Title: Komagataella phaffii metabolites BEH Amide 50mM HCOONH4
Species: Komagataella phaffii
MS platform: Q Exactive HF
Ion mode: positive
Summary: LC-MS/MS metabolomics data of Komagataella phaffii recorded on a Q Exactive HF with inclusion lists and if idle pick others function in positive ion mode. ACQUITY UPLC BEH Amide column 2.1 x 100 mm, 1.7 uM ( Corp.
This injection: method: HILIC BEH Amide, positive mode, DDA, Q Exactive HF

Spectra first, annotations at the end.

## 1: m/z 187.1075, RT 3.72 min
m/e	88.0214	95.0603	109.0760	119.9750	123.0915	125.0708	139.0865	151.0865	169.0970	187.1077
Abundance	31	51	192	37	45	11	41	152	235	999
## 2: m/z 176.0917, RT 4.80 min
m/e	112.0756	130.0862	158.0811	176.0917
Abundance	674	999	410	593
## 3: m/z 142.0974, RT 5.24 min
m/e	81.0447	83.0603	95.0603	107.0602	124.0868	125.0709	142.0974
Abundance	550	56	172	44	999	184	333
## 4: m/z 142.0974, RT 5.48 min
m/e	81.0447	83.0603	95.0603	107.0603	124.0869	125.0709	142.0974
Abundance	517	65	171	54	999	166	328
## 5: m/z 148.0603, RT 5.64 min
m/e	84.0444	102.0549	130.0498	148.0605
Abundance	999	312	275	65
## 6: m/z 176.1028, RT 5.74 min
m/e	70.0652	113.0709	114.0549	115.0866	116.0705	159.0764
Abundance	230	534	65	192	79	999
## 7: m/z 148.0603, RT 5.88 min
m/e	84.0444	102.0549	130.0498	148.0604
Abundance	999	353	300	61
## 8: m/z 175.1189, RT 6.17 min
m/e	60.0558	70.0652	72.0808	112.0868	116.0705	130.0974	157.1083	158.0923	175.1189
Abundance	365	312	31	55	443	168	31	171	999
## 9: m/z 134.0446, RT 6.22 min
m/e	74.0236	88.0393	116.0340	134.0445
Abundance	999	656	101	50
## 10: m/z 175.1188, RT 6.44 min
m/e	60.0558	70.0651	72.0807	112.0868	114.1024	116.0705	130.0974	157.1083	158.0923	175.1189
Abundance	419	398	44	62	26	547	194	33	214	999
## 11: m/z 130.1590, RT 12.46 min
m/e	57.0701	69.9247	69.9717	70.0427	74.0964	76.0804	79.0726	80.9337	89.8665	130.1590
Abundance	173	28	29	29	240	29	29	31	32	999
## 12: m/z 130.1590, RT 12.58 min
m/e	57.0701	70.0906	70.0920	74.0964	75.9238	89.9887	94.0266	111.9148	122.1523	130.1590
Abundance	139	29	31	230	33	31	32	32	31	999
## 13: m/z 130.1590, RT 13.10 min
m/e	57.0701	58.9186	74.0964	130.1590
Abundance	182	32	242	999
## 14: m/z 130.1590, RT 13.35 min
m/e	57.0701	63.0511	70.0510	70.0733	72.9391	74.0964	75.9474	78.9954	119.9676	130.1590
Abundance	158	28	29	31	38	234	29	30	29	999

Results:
1 (187.1075): C8H15N2O3+; most likely C8H14N2O3 as [M+H]+. No structure assigned. Estimated probability 0.91.
Peaks: m/z 95.0603 C5H7N2+; m/z 109.0760 C6H9N2+; m/z 123.0915 C7H11N2+; m/z 125.0708 C6H9N2O+; m/z 139.0865 C7H11N2O+; m/z 151.0865 C8H11N2O+; m/z 169.0970 C8H13N2O2+; m/z 187.1077 C8H15N2O3+ precursor
2 (176.0917): [M+H]+ of C7H13NO4; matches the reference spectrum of CCNC(CCC(=O)O)C(=O)O.
Peaks: m/z 112.0756 C6H10NO+; m/z 130.0862 C6H12NO2+; m/z 158.0811 C7H12NO3+; m/z 176.0917 C7H14NO4+ precursor
3 (142.0974): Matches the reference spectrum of Histidinol. Formula C6H11N3O, ion [M+H]+, structure c1(CC(N)CO)cnc[nH]1.
Peaks: m/z 81.0447 C4H5N2+ (*Cc1cnc[nH]1); m/z 83.0603 C4H7N2+ (*Cc1cnc[nH]1); m/z 95.0603 C5H7N2+; m/z 107.0602 C6H7N2+; m/z 124.0868 C6H10N3+; m/z 125.0709 C6H9N2O+; m/z 142.0974 C6H12N3O+ precursor
4 (142.0974): C6H11N3O, seen as [M+H]+. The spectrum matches Histidinol, NC(CO)Cc1cnc[nH]1 (MSI level 2).
Peaks: m/z 81.0447 C4H5N2+ (*Cc1cnc[nH]1); m/z 83.0603 C4H7N2+ (*Cc1cnc[nH]1); m/z 95.0603 C5H7N2+; m/z 107.0603 C6H7N2+; m/z 124.0869 C6H10N3+; m/z 125.0709 C6H9N2O+; m/z 142.0974 C6H12N3O+ precursor
5 (148.0603): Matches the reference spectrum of glutamic acid. Formula C5H9NO4, ion [M+H]+, structure NC(CCC(=O)O)C(=O)O.
Peaks: m/z 84.0444 C4H6NO+; m/z 102.0549 C4H8NO2+; m/z 130.0498 C5H8NO3+; m/z 148.0605 C5H10NO4+ precursor
6 (176.1028): [M+H]+, C6H13N3O3, NC(=O)NCCCC(N)C(=O)O, Citrulline [level 2].
Peaks: m/z 70.0652 C4H8N+; m/z 113.0709 C5H9N2O+; m/z 114.0549 C5H8NO2+; m/z 115.0866 C5H11N2O+; m/z 116.0705 C5H10NO2+ (*CCCC(N)C(=O)O); m/z 159.0764 C6H11N2O3+
7 (148.0603): glutamic acid, NC(CCC(=O)O)C(=O)O; C5H9NO4, [M+H]+. No standard was run. Estimated probability 0.93.
Peaks: m/z 84.0444 C4H6NO+; m/z 102.0549 C4H8NO2+; m/z 130.0498 C5H8NO3+; m/z 148.0604 C5H10NO4+ precursor
Candidates for C5H9NO4 [M+H]+, with the chance of each: glutamic acid, NC(CCC(=O)O)C(=O)O 0.93; something else 0.07
8 (175.1189): [M+H]+ of Arginine (C6H14N4O2); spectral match. N=C(N)NCCCC(N)C(=O)O.
Peaks: m/z 70.0652 C4H8N+; m/z 72.0808 C4H10N+; m/z 112.0868 C5H10N3+; m/z 116.0705 C5H10NO2+ (*CCCC(N)C(=O)O); m/z 130.0974 C5H12N3O+; m/z 157.1083 C6H13N4O+; m/z 158.0923 C6H12N3O2+; m/z 175.1189 C6H15N4O2+ precursor
9 (134.0446): Aspartic acid, NC(CC(=O)O)C(=O)O; C4H7NO4, [M+H]+. No standard was run. Estimated probability 0.97.
Peaks: m/z 74.0236 C2H4NO2+; m/z 88.0393 C3H6NO2+; m/z 116.0340 C4H6NO3+; m/z 134.0445 C4H8NO4+ precursor
Candidates for C4H7NO4 [M+H]+, with the chance of each: Aspartic acid, NC(CC(=O)O)C(=O)O 0.97; something else 0.03
10 (175.1188): Level 2: Arginine | C6H14N4O2 | [M+H]+ | N=C(N)NCCCC(N)C(=O)O.
Peaks: m/z 70.0651 C4H8N+; m/z 72.0807 C4H10N+; m/z 112.0868 C5H10N3+; m/z 114.1024 C5H12N3+; m/z 116.0705 C5H10NO2+ (*CCCC(N)C(=O)O); m/z 130.0974 C5H12N3O+; m/z 157.1083 C6H13N4O+; m/z 158.0923 C6H12N3O2+; m/z 175.1189 C6H15N4O2+ precursor
11 (130.1590): Composition C8H20N+; not identified further. Estimated probability 0.99.
Peaks: m/z 57.0701 C4H9+; m/z 74.0964 C4H12N+; m/z 130.1590 C8H20N+ precursor
12 (130.1590): Composition C8H20N+; not identified further. Estimated probability 0.99.
Peaks: m/z 57.0701 C4H9+; m/z 74.0964 C4H12N+; m/z 130.1590 C8H20N+ precursor
13 (130.1590): Composition C8H20N+; not identified further.
Peaks: m/z 57.0701 C4H9+; m/z 74.0964 C4H12N+; m/z 130.1590 C8H20N+ precursor
14 (130.1590): Composition C8H20N+; not identified further. Estimated probability 0.99.
Peaks: m/z 57.0701 C4H9+; m/z 74.0964 C4H12N+; m/z 130.1590 C8H20N+ precursor
